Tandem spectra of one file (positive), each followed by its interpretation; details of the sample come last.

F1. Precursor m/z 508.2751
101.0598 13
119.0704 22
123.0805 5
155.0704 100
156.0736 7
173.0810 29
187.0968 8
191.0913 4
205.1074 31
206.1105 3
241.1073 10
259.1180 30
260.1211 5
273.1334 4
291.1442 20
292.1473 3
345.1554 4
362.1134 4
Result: Ion C23H42NO11+, likely [M+NH4]+ of C23H38O11; structure open. Confidence 0.94. It comes off at 5.6 min.
Peak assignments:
345.1554 C16H25O8+
291.1442 C13H23O7+
259.1180 C12H19O6+
241.1073 C12H17O5+
205.1074 C9H17O5+
191.0913 C8H15O5+
187.0968 C9H15O4+
173.0810 C8H13O4+
155.0704 C8H11O3+
123.0805 C8H11O+
119.0704 C5H11O3+
101.0598 C5H9O2+

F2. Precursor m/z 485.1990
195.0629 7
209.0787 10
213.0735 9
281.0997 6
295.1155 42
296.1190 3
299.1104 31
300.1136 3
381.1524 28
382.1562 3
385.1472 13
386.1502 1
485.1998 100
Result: Ion C21H34NaO11+, likely [M+Na]+ of C21H34O11; structure open. Confidence 1.00. It comes off at 5.6 min.
Peak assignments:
485.1998 precursor
385.1472 C16H26NaO9+
381.1524 C17H26NaO8+
299.1104 C12H20NaO7+
295.1155 C13H20NaO6+
281.0997 C12H18NaO6+
213.0735 C8H14NaO5+
209.0787 C9H14NaO4+
195.0629 C8H12NaO4+
Candidates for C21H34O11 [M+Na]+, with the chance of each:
COC(=O)CC(C)OC(=O)CC(C)OC(=O)CC(C)OC(=O)CC(C)OC(=O)CC(C)O (in silico) 0.23
other 0.77

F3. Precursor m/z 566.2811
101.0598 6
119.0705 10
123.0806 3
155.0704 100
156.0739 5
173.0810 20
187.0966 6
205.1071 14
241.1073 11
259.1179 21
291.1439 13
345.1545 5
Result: Ion C25H44NO13+, likely [M+NH4]+ of C25H40O13; structure open. Likely class: Carboxylic acids and derivatives. Confidence 0.98. It comes off at 6.2 min.
Peak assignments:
345.1545 C16H25O8+
291.1439 C13H23O7+
259.1179 C12H19O6+
241.1073 C12H17O5+
205.1071 C9H17O5+
187.0966 C9H15O4+
173.0810 C8H13O4+
155.0704 C8H11O3+
119.0705 C5H11O3+
101.0598 C5H9O2+
Candidates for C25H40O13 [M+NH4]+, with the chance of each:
COC(=O)CC(C)OC(=O)CC(C)OC(=O)CC(C)OC(=O)CC(C)OC(=O)CC(C)OC(=O)CC(C)O (in silico) 0.16
other 0.84

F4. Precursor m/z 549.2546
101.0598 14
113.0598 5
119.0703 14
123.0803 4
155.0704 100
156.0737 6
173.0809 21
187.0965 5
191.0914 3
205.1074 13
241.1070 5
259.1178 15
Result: Tentative composition C25H41O13+. Confidence 0.68. It comes off at 6.2 min.
Peak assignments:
259.1178 C12H19O6+
241.1070 C12H17O5+
205.1074 C9H17O5+
187.0965 C9H15O4+
173.0809 C8H13O4+
155.0704 C8H11O3+
119.0703 C5H11O3+
113.0598 C6H9O2+
101.0598 C5H9O2+
Candidates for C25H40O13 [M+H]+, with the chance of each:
CCC(O)C(=O)OC(CC)C(=O)OC(CC)C(=O)OC(CC)C(=O)OC(CC)C(=O)OC(CC)C(=O)OC 0.38
other 0.62

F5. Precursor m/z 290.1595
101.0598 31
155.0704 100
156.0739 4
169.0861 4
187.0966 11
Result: Ion formula C13H24NO6+; adduct and structure open. Confidence 0.97. It comes off at 5.6 min.
Peak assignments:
187.0966 C9H15O4+
169.0861 C9H13O3+
155.0704 C8H11O3+
101.0598 C5H9O2+

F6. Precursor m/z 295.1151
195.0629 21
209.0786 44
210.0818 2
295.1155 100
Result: Ion C13H20NaO6+, likely [M+Na]+ of C13H20O6; structure open. Confidence 0.98. It comes off at 5.6 min.
Peak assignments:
295.1155 precursor
209.0786 C9H14NaO4+ loss of C4H6O2
195.0629 C8H12NaO4+
Candidates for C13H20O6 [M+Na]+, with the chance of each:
CC1CCC(=O)OC(C)CC(=O)OC(C)CC(=O)O1 (in silico) 0.09
CCC1CC(=O)OC(C)CC(=O)OC(C)CC(=O)O1 0.06
other 0.85

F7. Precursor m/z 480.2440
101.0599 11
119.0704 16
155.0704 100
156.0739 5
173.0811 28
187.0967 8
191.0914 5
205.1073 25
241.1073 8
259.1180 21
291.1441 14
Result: Ion C21H38NO11+, likely [M+NH4]+ of C21H34O11; structure open. Confidence 0.98. It comes off at 5.6 min.
Peak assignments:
291.1441 C13H23O7+
259.1180 C12H19O6+
241.1073 C12H17O5+
205.1073 C9H17O5+
191.0914 C8H15O5+
187.0967 C9H15O4+
173.0811 C8H13O4+
155.0704 C8H11O3+
119.0704 C5H11O3+
101.0599 C5H9O2+
Candidates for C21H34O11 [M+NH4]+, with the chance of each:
COC(=O)CC(C)OC(=O)CC(C)OC(=O)CC(C)OC(=O)CC(C)OC(=O)CC(C)O (in silico) 0.18
other 0.82

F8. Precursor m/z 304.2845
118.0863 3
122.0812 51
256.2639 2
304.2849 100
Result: Ion formula C17H38NO3+; adduct and structure open. Confidence 0.91. It comes off at 6.0 min.
Peak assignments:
304.2849 precursor
256.2639 C16H34NO+ loss of CH4O2
122.0812 C4H12NO3+
118.0863 C5H12NO2+

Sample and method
Species: Pseudomonas sp. GM78
Mass spectrometer: Q Exactive
This injection: medium: R2A; extract: methanol-water (1:1); material: culture supernatant; strain: Pseudomonas sp. GM78; method: C18 reverse phase, positive mode, Q Exactive
Project: Populus trees 153 microbial isolates
Tags: Populus tree, Plant-microbiome
